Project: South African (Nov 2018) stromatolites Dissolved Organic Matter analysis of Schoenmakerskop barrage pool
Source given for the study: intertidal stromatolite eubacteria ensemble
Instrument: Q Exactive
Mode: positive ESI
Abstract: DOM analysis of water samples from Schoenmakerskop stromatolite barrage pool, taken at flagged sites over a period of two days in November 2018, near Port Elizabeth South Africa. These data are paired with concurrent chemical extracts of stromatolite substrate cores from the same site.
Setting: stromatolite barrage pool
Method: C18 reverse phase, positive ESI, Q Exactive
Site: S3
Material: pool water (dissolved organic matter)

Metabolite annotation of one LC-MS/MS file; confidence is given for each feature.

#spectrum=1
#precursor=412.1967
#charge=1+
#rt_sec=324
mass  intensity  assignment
99.0440  35  C5H7O2+
125.0596  38  C7H9O2+
271.1330  19  C17H19O3+
285.1482  17  C18H21O3+
289.1436  24  C17H21O4+
303.1590  16  C18H23O4+
313.1435  31  C19H21O4+ (loss of CH9NO4)
317.1385  15  C18H21O5+ (loss of C2H9NO3)
331.1171  19  C18H19O6+ (loss of C2H11NO2)
331.1538  44  C19H23O5+ (loss of CH7NO3)
341.1382  16  C20H21O5+ (loss of H9NO3)
349.1273  19  C18H21O7+ (loss of C2H9NO)
349.1649  37  C19H25O6+ (loss of CH5NO2)
359.1488  46  C20H23O6+ (loss of 2 H2O + NH3)
377.1211  21
377.1596  100  C20H25O7+ (loss of H2O + NH3)
395.1305  16
395.1704  46  C20H27O8+ (loss of NH3)
Assignment: Likely formula C20H26O8 ([M+NH4]+, ion C20H30NO8+). (p = 0.94)

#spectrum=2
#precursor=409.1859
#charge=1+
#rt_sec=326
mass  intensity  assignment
113.0596  19  C6H9O2+
123.0440  25  C7H7O2+
125.0597  18  C7H9O2+
133.1011  23
149.0961  22  C10H13O+
151.0754  21  C9H11O2+
161.1324  36  C12H17+
177.0909  17  C11H13O2+
187.1116  19  C13H15O+
205.1222  100  C13H17O2+
215.1067  23  C14H15O2+
233.1170  41  C14H17O3+
317.1747  15  C19H25O4+ (loss of C2H4O4)
327.1592  24  C20H23O4+ (loss of CH6O4)
345.1698  47  C20H25O5+ (loss of CH2O2 + H2O)
373.1648  26  C21H25O6+ (loss of 2 H2O)
391.1744  24  C21H27O7+ (loss of H2O)
409.1805  26
Assignment: Likely formula C21H28O8 ([M+H]+, ion C21H29O8+). (p = 0.96)

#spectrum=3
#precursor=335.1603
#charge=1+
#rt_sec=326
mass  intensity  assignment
122.0600  10  C7H8NO+
136.0756  11  C8H10NO+
164.0706  100  C9H10NO2+
172.0682  2
182.0811  79  C9H12NO3+
271.1329  3
289.1437  2
317.1399  3
Assignment: Ion formula C17H23N2O5+; adduct and structure open. (p = 0.97).
Candidates for C17H22N2O5 [M+H]+, with the chance of each: 34% CC(=O)c1c(C)[nH]c(C(=O)N2CC3COCCC3(C(=O)O)C2)c1C; 66% not listed

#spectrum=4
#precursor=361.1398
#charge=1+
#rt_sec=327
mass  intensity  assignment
178.0862  9  C10H12NO2+
185.1085  5
199.1243  8
200.0944  7
213.1030  7  C13H13N2O+
227.1195  12
241.0973  5  C14H13N2O2+
255.1133  44  C15H15N2O2+
271.1073  4
273.1235  100  C15H17N2O3+ (loss of C3H4O3)
283.1078  42  C16H15N2O3+ (loss of C2H6O3)
297.1211  5
297.1500  3
301.1181  50  C16H17N2O4+ (loss of C2H4O2)
315.1318  10
333.1444  20  C17H21N2O5+ (loss of CO)
343.1260  16
361.1370  41  precursor
Assignment: Likely formula C18H20N2O6 ([M+H]+, ion C18H21N2O6+). (p = 0.95).
Candidates for C18H20N2O6 [M+H]+, with the chance of each: 9% CC1=C(CCC(=O)O)C(=Cc2[nH]c(C=O)c(C)c2CCC(=O)O)NC1=O (in silico); 3% Cc1c(-c2[nH]c(C=O)c(CCC(=O)O)c2C)[nH]c(C=O)c1CCC(=O)O (in silico); 3% Cc1c(C=O)[nH]c(-c2[nH]c(C=O)c(C)c2CCC(=O)O)c1CCC(=O)O (in silico); 85% not listed

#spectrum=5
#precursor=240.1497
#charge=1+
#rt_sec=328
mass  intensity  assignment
106.0652  5  C7H8N+
108.0808  20  C7H10N+
109.1012  4  C8H13+
133.0760  22  C8H9N2+
137.0598  2
138.0634  2
180.1098  2
205.0499  2
205.0860  2
205.1222  3
208.0962  2
222.0561  2
222.1145  3  C15H14N2+•
222.1501  2
222.2218  10
223.0604  8
223.1218  9
240.1502  100  precursor
Assignment: Ditolylguanidine, Cc1ccccc1N=C(N)Nc1ccccc1C or a close isomer (C15H17N3, [M+H]+). (p = 0.91).
Candidates for C15H17N3 [M+H]+, with the chance of each: 31% Ditolylguanidine, Cc1ccccc1N=C(N)Nc1ccccc1C; 69% not listed

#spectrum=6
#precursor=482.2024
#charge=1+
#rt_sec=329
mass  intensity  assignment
89.0599  3
271.0962  3
323.1276  4
341.1386  6  C20H21O5+
343.1652  8
351.1230  3
357.0970  4
368.1746  3
369.1330  5  C21H21O6+
383.1477  4  C22H23O6+ (loss of CH9NO4)
387.1419  3
401.1595  12  C22H25O7+ (loss of CH7NO3)
411.1395  4
415.1378  4
429.1508  11
447.1646  100  C23H27O9+ (loss of H2O + NH3)
464.2192  18
465.1757  3
Assignment: Likely formula C23H28O10 ([M+NH4]+, ion C23H32NO10+). (p = 0.97)

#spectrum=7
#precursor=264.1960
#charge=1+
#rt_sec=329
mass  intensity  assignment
107.0856  5  C8H11+
121.0648  59  C8H9O+
135.0806  5  C9H11O+
147.0804  41  C10H11O+
159.0806  13
164.0703  9  C9H10NO2+
173.0963  14
175.1074  12
204.1006  9
215.1432  72  C15H19O+ (loss of CH7NO)
218.0808  5
218.1167  9
222.1118  10
246.0781  5
246.1142  18
246.1491  5
246.1854  100  C16H24NO+ (loss of H2O)
264.1963  81  precursor
Assignment: [M+H]+ of C16H25NO2: N-Desmethylvenlafaxine, CNCC(c1ccc(OC)cc1)C1(O)CCCCC1. Class: Phenol ethers. (p = 0.93).
Candidates for C16H25NO2 [M+H]+, with the chance of each: 93% N-Desmethylvenlafaxine, CNCC(c1ccc(OC)cc1)C1(O)CCCCC1; 7% not listed

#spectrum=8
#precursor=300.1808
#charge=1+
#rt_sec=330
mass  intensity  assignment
95.0855  24  C7H11+
107.0855  16  C8H11+
123.0804  24
145.1011  40  C11H13+
151.0754  32  C9H11O2+
159.1169  15  C12H15+
173.0961  15  C12H13O+
173.1325  29  C13H17+
179.0702  18
191.1066  48  C12H15O2+
197.0807  57  C10H13O4+
201.1272  36  C14H17O+ (loss of CH9NO4)
205.1224  17  C13H17O2+ (loss of C2H9NO3)
215.0915  42  C10H15O5+ (loss of C5H11N)
219.1380  100  C14H19O2+ (loss of CH7NO3)
229.1224  20  C15H17O2+ (loss of H9NO3)
247.1329  68  C15H19O3+ (loss of 2 H2O + NH3)
265.1434  100  C15H21O4+ (loss of H2O + NH3)
Assignment: Ion formula C15H26NO5+; adduct and structure open. (p = 1.00)
